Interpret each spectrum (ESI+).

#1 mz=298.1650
strong (>30%): 221.117 [C13H17O3+] 263.128 [C15H19O4+] 281.138 [C15H21O5+]
medium (5-30%): 137.096 [C9H13O+] 147.117 [C11H15+] 161.096 [C11H13O+] 173.133 [C13H17+] 177.128 [C12H17O+] 189.127 [C13H17O+] 203.107 [C13H15O2+] 217.123 [C14H17O2+] 235.133 [C14H19O3+] 245.117 [C15H17O3+] 280.154 [C15H22NO4+] 298.165 [precursor]
weak (<5%): 119.086 [C9H11+] 175.112 [C12H15O+] 219.139 [C14H19O2+]
-> The ion is C15H24NO5+. Confidence 1.00. RT = 4.7 min

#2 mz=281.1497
strong (>30%): 161.096 [C11H13O+] 203.107 [C13H15O2+] 264.123 [C14H18NO4+] 281.149 [precursor]
medium (5-30%): 105.070 [C8H9+] 119.086 [C9H11+] 123.081 [C8H11O+] 124.076 [C7H10NO+] 133.101 [C10H13+] 135.081 [C9H11O+] 147.117 [C11H15+] 157.101 [C12H13+] 159.117 [C12H15+] 175.112 [C12H15O+] 217.122 221.115 235.134 236.128 [C13H18NO3+] 245.116 245.153 249.124 [C13H17N2O3+] 263.131
-> The ion is C14H21N2O4+. Another ion of the same compound would help confirm this. Confidence 0.94. RT = 4.4 min

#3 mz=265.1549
strong (>30%): 248.128 [C14H18NO3+] 265.156 [precursor]
medium (5-30%): 124.076 [C7H10NO+] 159.117 [C12H15+] 161.096 [C11H13O+] 175.112 [C12H15O+] 178.123 [C11H16NO+] 187.112 [C13H15O+] 201.128 202.123 [C13H16NO+] 203.107 [C13H15O2+] 204.138 [C13H18NO+] 205.122 [C13H17O2+] 206.118 [C12H16NO2+] 220.134 [C13H18NO2+] 229.122 230.118 [C14H16NO2+] 231.102 247.135 247.143 [C14H19N2O2+] 249.113
weak (<5%): 219.135
-> The ion is C14H21N2O3+. Confidence 0.99. RT = 4.5 min

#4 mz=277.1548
strong (>30%): 260.128 [C15H18NO3+] 277.155 [precursor]
medium (5-30%): 124.076 [C7H10NO+] 171.117 [C13H15+] 214.123 [C14H16NO+] 217.122 [C14H17O2+] 232.134 [C14H18NO2+] 236.128 [C13H18NO3+] 243.102 259.143
weak (<5%): 136.076 [C8H10NO+] 138.091 [C8H12NO+] 157.101 [C12H13+] 187.112 [C13H15O+] 189.128 [C13H17O+] 190.123 [C12H16NO+] 199.112 [C14H15O+] 213.128 231.136 241.122 245.129 [C14H17N2O2+] 247.145 [C14H19N2O2+]
-> Ion formula probably C15H21N2O3+. Confidence 0.59. RT = 4.7 min

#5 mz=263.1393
strong (>30%): 263.138 [precursor]
medium (5-30%): 119.086 [C9H11+] 133.101 [C10H13+] 138.055 [C7H8NO2+] 139.063 [C7H9NO2+•] 147.081 [C10H11O+] 147.117 [C11H15+] 152.071 [C8H10NO2+] 157.102 [C12H13+] 161.096 [C11H13O+] 175.112 [C12H15O+] 176.107 [C11H14NO+] 190.123 [C12H16NO+] 199.112 203.106 [C13H15O2+] 203.144 217.121 218.118 [C13H16NO2+] 235.146 245.128 245.155 246.113 [C14H16NO3+]
-> The ion is C14H19N2O3+. Confidence 0.99. RT = 4.8 min

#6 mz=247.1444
strong (>30%): 202.123 [C13H16NO+] 247.145 [precursor]
medium (5-30%): 174.092 [C11H12NO+] 174.128 [C12H16N+] 212.107 [C14H14NO+] 230.118 [C14H16NO2+]
weak (<5%): 176.107 [C11H14NO+] 200.095
-> The ion is C14H19N2O2+. Confidence 1.00. RT = 5.0 min

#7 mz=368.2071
strong (>30%): 269.154 [C18H21O2+] 287.164 [C18H23O3+] 315.159 [C19H23O4+] 333.133 333.170 [C19H25O5+] 351.144 351.181 [C19H27O6+] 368.210 [precursor]
medium (5-30%): 123.081 [C8H11O+] 133.101 [C10H13+] 159.117 [C12H15+] 171.117 [C13H15+] 217.123 [C14H17O2+] 227.144 [C16H19O+] 245.154 [C16H21O2+] 255.138 [C17H19O2+] 273.149 [C17H21O3+] 287.129 [C17H19O4+] 297.150 [C19H21O3+] 305.141 305.170 327.159
-> Likely formula C19H26O6 ([M+NH4]+, ion C19H30NO6+). Confidence 0.96. RT = 5.2 min

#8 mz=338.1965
strong (>30%): 265.108 [C14H17O5+] 303.160 [C18H23O4+] 321.134 321.171 [C18H25O5+] 338.197 [precursor]
medium (5-30%): 159.081 [C11H11O+] 175.112 [C12H15O+] 201.128 [C14H17O+] 219.102 [C13H15O3+] 221.117 [C13H17O3+] 231.138 [C15H19O2+] 243.138 [C16H19O2+] 247.096 257.154 [C17H21O2+] 261.149 [C16H21O3+] 275.130 275.164 [C17H23O3+] 285.149 [C18H21O3+] 302.145 303.124 320.153 320.188
-> Likely formula C18H24O5 ([M+NH4]+, ion C18H28NO5+). Confidence 0.96. RT = 5.2 min

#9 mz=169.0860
strong (>30%): 81.070 [C6H9+] 109.065 [C7H9O+] 123.081 [C8H11O+]
medium (5-30%): 79.055 [C6H7+] 86.956 111.044 [C6H7O2+] 127.075 [C7H11O2+] 151.076 [C9H11O2+] 169.086 [precursor]
weak (<5%): 86.964
-> Level 3: related to the [M+H-H2O]+ ion of Vanylglycol, COc1cc(C(O)CO)ccc1O, with +H2 (+2.0157 Da). That gives C9H13O3+. Treat the relationship as a lead only. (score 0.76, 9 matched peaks). RT = 3.6 min

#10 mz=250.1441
strong (>30%): 138.055 [C7H8NO2+] 250.144 [precursor]
medium (5-30%): 110.060 [C6H8NO+] 152.107 [C9H14NO+] 188.107 [C12H14NO+] 204.139 [C13H18NO+] 206.118 [C12H16NO2+] 232.134 [C14H18NO2+]
weak (<5%): 96.045 [C5H6NO+] 124.076 [C7H10NO+] 136.076 [C8H10NO+] 138.091 [C8H12NO+] 159.117 [C12H15+] 162.091 [C10H12NO+] 164.107 [C10H14NO+] 176.107 [C11H14NO+] 187.112 [C13H15O+] 190.121 191.107 [C12H15O2+] 205.123 [C13H17O2+] 208.133 [C12H18NO2+] 222.149 [C13H20NO2+]
-> The ion is C14H20NO3+. Confidence 0.99. RT = 4.9 min

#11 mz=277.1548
strong (>30%): 259.145 [C15H19N2O2+] 277.156 [precursor]
medium (5-30%): 171.117 [C13H15+] 173.096 [C12H13O+] 199.112 [C14H15O+] 214.123 [C14H16NO+] 217.121 231.113 [C13H15N2O2+] 231.150 [C14H19N2O+] 232.133 [C14H18NO2+] 236.128 [C13H18NO3+] 249.160 [C14H21N2O2+] 260.128 [C15H18NO3+]
weak (<5%): 124.076 [C7H10NO+] 138.092 [C8H12NO+] 145.101 [C11H13+] 161.097 [C11H13O+] 175.112 [C12H15O+] 189.127 [C13H17O+] 190.123 [C12H16NO+] 191.081 [C10H11N2O2+] 213.128
-> Likely formula C15H20N2O3 ([M+H]+, ion C15H21N2O3+). Confidence 0.84. RT = 4.6 min

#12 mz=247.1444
strong (>30%): 124.076 [C7H10NO+] 247.145 [precursor]
medium (5-30%): 81.070 [C6H9+] 108.081 [C7H10N+] 109.065 [C7H9O+] 110.060 [C6H8NO+] 112.076 [C6H10NO+] 122.060 [C7H8NO+] 126.092 [C7H12NO+] 136.076 [C8H10NO+] 138.092 [C8H12NO+] 159.117 [C12H15+] 174.092 [C11H12NO+] 187.113 [C13H15O+] 201.126 202.087 [C12H12NO2+] 202.123 [C13H16NO+] 230.118 [C14H16NO2+]
weak (<5%): 94.065 [C6H8N+] 188.071 [C11H10NO2+] 204.139 [C13H18NO+] 229.135
-> The ion is C14H19N2O2+. Confidence 0.98. RT = 4.9 min

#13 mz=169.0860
strong (>30%): 109.065 [C7H9O+] 111.044 [C6H7O2+] 123.081 [C8H11O+] 127.076 [C7H11O2+] 169.086 [precursor]
medium (5-30%): 79.055 [C6H7+] 81.070 [C6H9+] 86.956 86.964 99.081 [C6H11O+] 151.076 [C9H11O2+]
weak (<5%): 85.065 [C5H9O+] 124.112
-> Likely formula C9H12O3 ([M+H]+, ion C9H13O3+). Confidence 0.95. RT = 3.5 min.
Ranked candidates for C9H12O3 [M+H]+: 40% 3-methyl-2-(3-oxobutyl)-2H-furan-5-one, CC(=O)CCC1OC(=O)C=C1C; 10% 3,5-dimethyl-5-(2-oxopropyl)furan-2-one, CC(=O)CC1(C)C=C(C)C(=O)O1; 5% CC(=O)CCC1=C(C)COC1=O (in silico); 45% not listed

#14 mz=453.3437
strong (>30%): 114.091 [C6H12NO+] 209.165 [C12H21N2O+] 322.249 [C18H32N3O2+] 435.333 [C24H43N4O3+] 453.344 [precursor]
medium (5-30%): 96.081 [C6H10N+] 113.107 [C6H13N2+] 226.192 [C12H24N3O+] 227.176 [C12H23N2O2+] 228.160 [C12H22NO3+] 340.260 [C18H34N3O3+]
weak (<5%): 321.265 [C18H33N4O+] 339.276 [C18H35N4O2+]
-> The ion is C24H45N4O4+. Class: Lactams. Confidence 0.99. RT = 4.5 min

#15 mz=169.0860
strong (>30%): 81.070 [C6H9+] 109.065 [C7H9O+] 111.044 [C6H7O2+] 123.081 [C8H11O+] 169.086 [precursor]
medium (5-30%): 79.054 [C6H7+] 86.956 86.964 99.081 [C6H11O+] 127.075 [C7H11O2+] 151.076 [C9H11O2+]
weak (<5%): 85.065 [C5H9O+]
-> The ion is C9H13O3+. Confidence 1.00. RT = 3.7 min.
Ranked candidates for C9H12O3 [M+H]+: 18% 3-methyl-2-(3-oxobutyl)-2H-furan-5-one, CC(=O)CCC1OC(=O)C=C1C; 4% Epoxyoxophorone, CC1(C)CC(=O)C2OC2(C)C1=O; 3% 2-(3-oxobutyl)cyclopentane-1,3-dione, CC(=O)CCC1C(=O)CCC1=O; 3% CC(=O)CCC1=C(C)COC1=O (in silico); 72% not listed

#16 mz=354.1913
strong (>30%): 273.149 [C17H21O3+] 301.145 [C18H21O4+] 319.154 [C18H23O5+] 336.184 337.166 [C18H25O6+] 354.194 [precursor]
medium (5-30%): 99.044 [C5H7O2+] 213.127 [C15H17O+] 227.143 [C16H19O+] 231.139 [C15H19O2+] 255.138 [C17H19O2+] 257.154 [C17H21O2+] 259.134 [C16H19O3+] 277.145 [C16H21O4+] 283.133 [C18H19O3+] 291.160 [C17H23O4+] 309.145 309.182 313.115 318.173 319.118 337.130
-> The ion is C18H28NO6+. Confidence 1.00. RT = 4.5 min

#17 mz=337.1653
strong (>30%): 273.148 [C17H21O3+] 301.144 [C18H21O4+] 319.154 [C18H23O5+] 337.167 [precursor]
medium (5-30%): 109.065 [C7H9O+] 119.086 [C9H11+] 145.101 [C11H13+] 171.117 [C13H15+] 173.096 [C12H13O+] 175.112 [C12H15O+] 185.132 [C14H17+] 191.107 [C12H15O2+] 199.112 [C14H15O+] 213.128 [C15H17O+] 231.138 [C15H19O2+] 255.138 [C17H19O2+] 259.134 [C16H19O3+] 283.133 [C18H19O3+] 291.160 [C17H23O4+] 292.154 305.149 320.153
-> The ion is C18H25O6+. Confidence 1.00. RT = 5.2 min

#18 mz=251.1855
strong (>30%): 117.091 [C6H13O2+]
medium (5-30%): 107.086 [C8H11+] 124.076 135.081 [C9H11O+] 138.091 145.101 149.096 [C10H13O+] 150.091 159.117 163.112 [C11H15O+] 173.097 175.133 [C9H19O3+] 177.091 187.112 188.106 191.106 195.114 205.121 206.118 215.106 233.119 234.112
-> Likely formula C12H26O5 ([M+H]+, ion C12H27O5+). Class: Organooxygen compounds. Confidence 0.94. RT = 4.5 min

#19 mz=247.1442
strong (>30%): 230.118 [C14H16NO2+] 247.145 [precursor]
medium (5-30%): 98.097 [C6H12N+] 150.055 [C8H8NO2+] 159.117 [C12H15+] 187.112 [C13H15O+] 188.107 [C12H14NO+] 202.123 [C13H16NO+] 204.138 [C13H18NO+]
weak (<5%): 110.060 [C6H8NO+] 124.076 [C7H10NO+] 145.101 [C11H13+] 157.101 [C12H13+] 159.080 [C11H11O+] 162.091 [C10H12NO+] 173.096 [C12H13O+] 174.091 [C11H12NO+] 190.122 [C12H16NO+] 201.128 202.087 [C12H12NO2+] 229.123 230.084
-> The ion is C14H19N2O2+. Confidence 0.99. RT = 4.4 min

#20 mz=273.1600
strong (>30%): 273.160 [precursor]
medium (5-30%): 136.076 [C8H10NO+] 138.091 [C8H12NO+] 152.107 [C9H14NO+] 159.117 [C12H15+] 228.139 [C15H18NO+]
weak (<5%): 110.096 [C7H12N+] 122.060 [C7H8NO+] 134.096 [C9H12N+] 135.081 [C9H11O+] 164.107 [C10H14NO+] 171.117 [C13H15+] 187.112 [C13H15O+] 208.955 213.128 [C15H17O+] 214.123 [C14H16NO+] 228.103 230.154 [C15H20NO+] 245.165 [C15H21N2O+] 255.150 [C16H19N2O+] 256.134 [C16H18NO2+] 256.227
-> Likely formula C16H20N2O2 ([M+H]+, ion C16H21N2O2+). Confidence 0.74. RT = 4.0 min

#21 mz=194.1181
strong (>30%): 135.044 [C8H7O2+] 194.118 [precursor]
medium (5-30%): 136.076 [C8H10NO+] 152.107 [C9H14NO+] 153.055
weak (<5%): 107.049 [C7H7O+] 111.044 [C6H7O2+] 125.060 [C7H9O2+] 170.974 176.106 [C11H14NO+]
-> The ion is C11H16NO2+. Confidence 0.96. RT = 4.3 min

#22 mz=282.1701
strong (>30%): 100.076 [C5H10NO+] 123.080 [C8H11O+] 183.102 [C10H15O3+] 282.170 [precursor]
medium (5-30%): 95.086 [C7H11+] 165.091 [C10H13O2+] 265.148
weak (<5%): 121.065 [C8H9O+] 201.128 [C14H17O+] 219.138 [C14H19O2+] 247.133 [C15H19O3+] 264.160 [C15H22NO3+]
-> The ion is C15H24NO4+. Confidence 1.00. RT = 4.5 min

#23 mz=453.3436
strong (>30%): 435.333 [C24H43N4O3+] 453.344 [precursor]
medium (5-30%): 100.112 [C6H14N+] 182.154 [C11H20NO+] 209.165 [C12H21N2O+] 210.149 [C12H20NO2+] 226.192 [C12H24N3O+] 336.228 [C18H30N3O3+]
weak (<5%): 83.086 [C6H11+] 111.044 [C6H7O2+] 127.087 [C6H11N2O+] 128.071 [C6H10NO2+] 139.087 [C7H11N2O+] 140.070 [C7H10NO2+] 227.176 [C12H23N2O2+] 228.160 [C12H22NO3+] 308.270 [C18H34N3O+] 326.280 [C18H36N3O2+] 335.244 [C18H31N4O2+] 417.322 [C24H41N4O2+]
-> The ion is C24H45N4O4+. Class: Lactams. Confidence 1.00. RT = 4.7 min

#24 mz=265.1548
strong (>30%): 147.117 [C11H15+] 149.133 [C11H17+] 248.128 [C14H18NO3+] 265.156 [precursor]
medium (5-30%): 119.086 [C9H11+] 121.101 [C9H13+] 159.118 [C12H15+] 175.112 [C12H15O+] 178.123 [C11H16NO+] 192.138 [C12H18NO+] 203.107 [C13H15O2+] 205.123 [C13H17O2+] 220.134 [C13H18NO2+] 247.145 [C14H19N2O2+]
weak (<5%): 135.117 [C10H15+] 164.108 [C10H14NO+] 187.113 [C13H15O+] 189.091 [C12H13O2+] 201.129 202.124 204.140 206.118 [C12H16NO2+]
-> The ion is C14H21N2O3+. Confidence 0.99. RT = 4.3 min

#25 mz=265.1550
strong (>30%): 105.070 [C8H9+] 122.097 [C8H12N+] 248.128 [C14H18NO3+] 265.155 [precursor]
medium (5-30%): 84.045 [C4H6NO+] 144.066 [C6H10NO3+] 182.903 247.146
weak (<5%): 220.133 [C13H18NO2+]
-> Likely formula C14H20N2O3 ([M+H]+, ion C14H21N2O3+). Class: Carboxylic acids and derivatives. Confidence 0.88. RT = 4.1 min.
Ranked candidates for C14H20N2O3 [M+H]+: 13% COC(=O)C(N)CCC(=O)NCCc1ccccc1 (in silico); 87% not listed

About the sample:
Source given for the study: environmental samples
Acquired on: Q Exactive
Sample: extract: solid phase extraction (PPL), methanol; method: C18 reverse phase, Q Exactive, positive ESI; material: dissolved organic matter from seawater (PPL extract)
Dataset: Lab ETNP 2017 and 2018
Accession: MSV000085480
